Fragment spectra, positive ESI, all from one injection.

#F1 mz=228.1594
85.0653 | 21.2 C5H9O+,
93.0704 | 13.7 C7H9+,
95.0859 | 16.5 C7H11+,
99.0444 | 11.4 C5H7O2+,
105.9350 | 14.4,
109.0652 | 11.2 C7H9O+,
123.0807 | 22.9 C8H11O+,
125.0600 | 20.3 C7H9O2+,
135.9454 | 13.3,
137.0962 | 19.1 C9H13O+ loss of C3H9NO2,
149.0963 | 12.7 C10H13O+ loss of C2H9NO2,
163.9402 | 50.1,
165.0912 | 78.3 C10H13O2+ loss of C2H9NO,
167.0704 | 86.5,
167.1070 | 11.2 C10H15O2+ loss of C2H7NO,
183.1016 | 100.0 C10H15O3+ loss of C2H7N,
184.1049 | 13.2,
186.9567 | 23.2,
187.9170 | 19.8,
205.9276 | 14.0,
211.0969 | 9.7,
211.9404 | 16.5
ID: Composition C12H22NO3+; not identified further. (p = 0.92). Elutes at 108 s.

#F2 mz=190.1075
55.0551 | 5.8 C4H7+,
59.0500 | 7.2 C3H7O+,
72.0815 | 91.7 C4H10N+,
73.0849 | 5.6,
91.8869 | 4.1,
105.9634 | 16.3,
118.0865 | 8.4 C5H12NO2+ loss of C3H4O2,
121.9664 | 7.6,
127.0753 | 5.3 C7H11O2+ loss of CH5NO2,
127.1120 | 9.2,
128.0196 | 9.6,
130.0501 | 8.9 C5H8NO3+ loss of C3H8O,
130.9662 | 5.9,
133.0649 | 4.0,
144.1020 | 100.0 C7H14NO2+ loss of CH2O2,
145.1055 | 11.8,
146.0601 | 4.8,
148.9770 | 7.9,
155.1067 | 4.1,
166.9435 | 5.6,
166.9879 | 12.1,
167.9772 | 11.1
ID: Composition C8H16NO4+; not identified further. Likely class: Carboxylic acids and derivatives. (p = 1.00). Elutes at 112 s.

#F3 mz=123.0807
55.9352 | 4.2,
56.9656 | 19.6,
67.0549 | 10.4 C5H7+ loss of C3H4O,
70.0133 | 24.8,
79.0185 | 100.0 C5H3O+ loss of C3H8,
79.0549 | 12.3 C6H7+ loss of C2H4O,
80.0500 | 6.4,
81.0150 | 5.2,
81.0705 | 8.2 C6H9+ loss of C2H2O,
82.0142 | 5.0,
83.0610 | 6.8,
84.0451 | 4.8,
88.0237 | 43.4,
95.0469 | 3.8,
95.0495 | 18.0 C6H7O+ loss of C2H4,
95.0860 | 16.4 C7H11+ loss of CO,
96.0449 | 11.9,
97.0081 | 7.4,
97.0653 | 6.5 C6H9O+ loss of C2H2,
100.0248 | 29.6,
101.0257 | 4.2,
123.0806 | 87.8 precursor
ID: Ion C8H11O+, likely [M+H]+ of C8H10O; structure open. (p = 0.95). Elutes at 113 s.

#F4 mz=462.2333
95.0497 | 4.9 C6H7O+,
105.0703 | 4.8 C8H9+,
109.0653 | 5.2 C7H9O+,
119.0858 | 4.7 C9H11+,
135.0805 | 11.4 C9H11O+,
159.0805 | 4.8 C11H11O+,
161.0962 | 5.8 C11H13O+,
165.0912 | 9.8 C10H13O2+,
175.0754 | 10.6 C11H11O2+,
175.1117 | 6.8 C12H15O+,
187.1119 | 8.3 C13H15O+,
193.0860 | 5.6 C11H13O3+,
199.1114 | 7.0 C14H15O+,
201.1271 | 6.5 C14H17O+,
203.1068 | 15.1 C13H15O2+,
211.1116 | 4.7 C15H15O+,
217.1223 | 7.8 C14H17O2+,
229.1224 | 10.8 C15H17O2+,
247.1329 | 35.1 C15H19O3+,
248.1366 | 6.9,
265.1433 | 100.0 C15H21O4+,
266.1467 | 16.0
ID: Ion C21H36NO10+, likely [M+NH4]+ of C21H32O10; structure open. Likely class: Prenol lipids. (p = 0.99). Elutes at 113 s.
Structure candidates for C21H32O10 [M+NH4]+, most likely first: dihydrophaseic acid 4-O-glucoside, CC(C=CC1(O)C2(C)COC1(C)CC(OC1OC(CO)C(O)C(O)C1O)C2)=CC(=O)O 0.28; CC1C2(OC3OC(CO)C(O)C(O)C3O)CC34CC(=O)OC3(CC(O)C4C)C1(C)CO2 0.05; not listed 0.67

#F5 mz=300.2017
87.0447 | 1.7,
89.0603 | 100.0 C4H9O2+ (piece *CCOCCO),
90.0636 | 5.0,
107.0707 | 1.5,
133.0861 | 51.8 C6H13O3+ (piece *CCOCCOCCO),
134.0893 | 3.8,
177.1122 | 13.4,
178.1152 | 1.4,
195.1228 | 3.3,
239.1489 | 2.7,
283.1751 | 37.2 C12H27O7+ loss of NH3,
284.1783 | 5.4
ID: Best structure, with high confidence: Hexaethylene glycol, OCCOCCOCCOCCOCCOCCO (C12H26O7, [M+NH4]+). Likely class: Organooxygen compounds. (p = 0.94). Elutes at 116 s.
Structure candidates for C12H26O7 [M+NH4]+, most likely first: Hexaethylene glycol, OCCOCCOCCOCCOCCOCCO 0.94; not listed 0.06

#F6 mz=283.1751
73.0655 | 1.2,
87.0446 | 2.4 C4H7O2+,
89.0603 | 100.0 C4H9O2+ (piece *CCOCCO),
90.0635 | 3.9,
91.8868 | 1.5,
101.0872 | 1.2,
114.0665 | 3.2,
133.0861 | 46.9 C6H13O3+ (piece *CCOCCOCCO),
134.0894 | 3.5,
138.1278 | 1.6,
151.0963 | 1.7 C6H15O4+ (piece *OCCOCCOCCO),
165.2150 | 1.2,
177.1122 | 7.7 C8H17O4+ (piece *CCOCCOCCOCCO),
195.1226 | 1.9 C8H19O5+ (piece *OCCOCCOCCOCCO),
206.1542 | 1.5,
213.0806 | 1.3,
224.1647 | 10.1,
225.1101 | 3.1,
239.1485 | 2.7,
265.1421 | 2.0,
267.1565 | 8.3,
283.1751 | 7.4 precursor
ID: Neutral formula C12H26O7 ([M+H]+); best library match Hexaethylene glycol, SMILES OCCOCCOCCOCCOCCOCCO. (Organic oxygen compounds > Organooxygen compounds). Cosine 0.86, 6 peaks. Co-elutes with F5, which gives this ion as a fragment: possibly formed in the source. Elutes at 116 s.

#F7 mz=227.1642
69.0342 | 15.9 C4H5O+,
71.0499 | 7.3 C4H7O+,
85.0654 | 11.7 C5H9O+,
93.0703 | 7.2 C7H9+,
99.0445 | 21.4 C5H7O2+,
99.0808 | 6.4 C6H11O+,
107.0858 | 8.7 C8H11+,
109.0652 | 6.0 C7H9O+,
109.1015 | 12.5 C8H13+,
123.0807 | 27.1 C8H11O+,
125.0963 | 100.0 C8H13O+,
126.0996 | 7.6,
128.9509 | 6.1,
133.1013 | 10.0 C10H13+ loss of C3H10O3,
135.0803 | 6.7,
147.0803 | 7.2 C10H11O+ loss of C3H12O2,
151.1118 | 25.6 C10H15O+ loss of C3H8O2,
153.0910 | 8.9 C9H13O2+ loss of C4H10O,
163.9403 | 8.3,
173.1326 | 6.7 C13H17+ loss of 3 H2O,
191.1431 | 8.8 C13H19O+ loss of 2 H2O,
209.1536 | 19.0 C13H21O2+ loss of H2O
ID: Composition C13H23O3+; not identified further. (p = 1.00). Elutes at 116 s.

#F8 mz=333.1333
74.0970 | 3.1,
95.0496 | 1.7 C6H7O+,
99.0445 | 1.5,
123.0445 | 1.7 C7H7O2+,
137.0598 | 98.7 C8H9O2+,
138.0630 | 8.9,
149.0602 | 2.1,
151.0754 | 2.7 C9H11O2+,
161.0598 | 2.1 C10H9O2+,
165.0909 | 1.5,
167.0703 | 100.0 C9H11O3+,
168.0737 | 10.1,
183.0808 | 1.8,
193.8593 | 1.4,
209.1176 | 1.8,
253.1435 | 1.6,
268.8907 | 1.4,
271.0962 | 1.4,
283.0967 | 2.5,
288.0996 | 2.7,
303.1219 | 1.5,
310.9240 | 1.4
ID: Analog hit: Epiafzelechin Trimethyl Ether | COc1ccc(C2Oc3cc(OC)cc(OC)c3CC2O)cc1 | [M+H]+ | delta +15.9949 | +O. Ion C18H21O6+, neutral C18H20O6. Treat the relationship as a lead only. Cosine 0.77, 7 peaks. Elutes at 118 s.

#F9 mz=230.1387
85.0654 | 39.2 C5H9O+,
93.0704 | 33.6 C7H9+,
95.0498 | 13.1 C6H7O+,
95.0860 | 50.6 C7H11+,
101.0238 | 14.1 C4H5O3+,
107.0859 | 26.9 C8H11+,
109.0651 | 12.5 C7H9O+,
111.0805 | 15.1 C7H11O+,
125.0962 | 11.8 C8H13O+,
129.0548 | 32.6 C6H9O3+,
131.0856 | 8.8 C10H11+ loss of CH9NO4,
135.0806 | 100.0 C9H11O+ loss of C2H9NO3,
136.0839 | 9.8,
149.0961 | 26.0 C10H13O+ loss of CH7NO3,
153.0910 | 46.0 C9H13O2+ loss of C2H7NO2,
155.0703 | 20.7 C8H11O3+ loss of C3H9NO,
167.1066 | 19.8 C10H15O2+ loss of CH5NO2,
177.0910 | 33.4 C11H13O2+ loss of 2 H2O + NH3,
179.1068 | 8.0,
195.1016 | 66.1 C11H15O3+ loss of H2O + NH3,
196.1051 | 11.7,
213.1123 | 30.9 C11H17O4+ loss of NH3
ID: Ion C11H20NO4+, likely [M+NH4]+ of C11H16O4; structure open. (p = 0.98). Elutes at 119 s.

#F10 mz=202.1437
55.0551 | 5.6 C4H7+,
69.0706 | 5.4 C5H9+,
81.0705 | 9.4 C6H9+,
83.0861 | 12.3 C6H11+,
93.0705 | 6.8 C7H9+,
95.0860 | 11.5 C7H11+,
107.0858 | 9.4 C8H11+ loss of C2H9NO3,
109.0651 | 10.2 C7H9O+ loss of C3H11NO2,
121.1014 | 9.2 C9H13+ loss of CH7NO3,
123.0807 | 5.9 C8H11O+ loss of C2H9NO2,
125.0963 | 4.7 C8H13O+ loss of C2H7NO2,
127.0756 | 5.3 C7H11O2+ loss of C3H9NO,
132.9697 | 9.0,
139.0753 | 8.7 C8H11O2+ loss of C2H9NO,
144.1384 | 4.9 C8H18NO+ loss of C2H2O2,
156.1384 | 100.0 C9H18NO+ loss of CH2O2,
157.1416 | 8.0,
166.1227 | 18.2 C10H16NO+ loss of 2 H2O,
169.0859 | 8.1,
184.1333 | 40.3 C10H18NO2+ loss of H2O,
185.1368 | 4.8,
202.1439 | 13.0 precursor
ID: Composition C10H20NO3+; not identified further. (p = 0.99). Elutes at 120 s.

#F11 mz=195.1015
83.9304 | 9.9,
89.0602 | 10.7,
93.0704 | 10.9 C7H9+,
95.0496 | 11.7 C6H7O+,
99.0445 | 12.6 C5H7O2+ loss of C6H8O,
107.0859 | 21.9 C8H11+ loss of C3H4O3,
109.0651 | 14.2 C7H9O+ loss of C4H6O2,
113.9640 | 18.4,
125.9645 | 13.7,
126.9723 | 14.5,
131.9511 | 17.2,
135.0441 | 10.2 C8H7O2+ loss of C3H8O,
135.0805 | 100.0 C9H11O+ loss of C2H4O2,
137.0962 | 12.7 C9H13O+ loss of C2H2O2,
149.0962 | 13.5 C10H13O+ loss of CH2O2,
149.9616 | 13.3,
153.0910 | 11.5 C9H13O2+ loss of C2H2O,
154.9416 | 15.8,
172.9521 | 26.1,
172.9777 | 23.1,
177.0909 | 17.7 C11H13O2+ loss of H2O,
195.1017 | 28.5 precursor
ID: Composition C11H15O3+; not identified further. (p = 0.99). Elutes at 121 s.

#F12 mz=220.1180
55.0186 | 2.0,
58.0659 | 1.2,
81.0704 | 1.5,
83.0861 | 2.6,
90.9772 | 2.1,
93.0704 | 10.4 C7H9+,
95.0859 | 2.1,
97.0652 | 1.6,
107.0859 | 1.8,
111.0808 | 11.4 C7H11O+,
121.0650 | 2.5,
137.0962 | 1.2,
139.0754 | 100.0 C8H11O2+ loss of CH7NO3,
140.0787 | 11.5,
157.0863 | 1.8,
167.0704 | 75.8 C9H11O3+ loss of 2 H2O + NH3,
167.1066 | 3.2,
168.0738 | 8.6,
177.0912 | 1.2,
185.0810 | 10.3 C9H13O4+ loss of H2O + NH3,
185.1173 | 1.5,
203.1283 | 2.2
ID: Ion C9H18NO5+, likely [M+NH4]+ of C9H14O5; structure open. (p = 0.99). Elutes at 123 s.
Structure candidates for C9H14O5 [M+NH4]+, most likely first: 4-oxononanedioic acid, O=C(O)CCCCC(=O)CCC(=O)O 0.11; 5-oxononanedioic acid, O=C(O)CCCC(=O)CCCC(=O)O 0.05; not listed 0.84

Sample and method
Organism: Homo sapiens
Instrument: Q Exactive
Study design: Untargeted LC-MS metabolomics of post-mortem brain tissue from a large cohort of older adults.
Sample metadata: material: brain tissue
Title: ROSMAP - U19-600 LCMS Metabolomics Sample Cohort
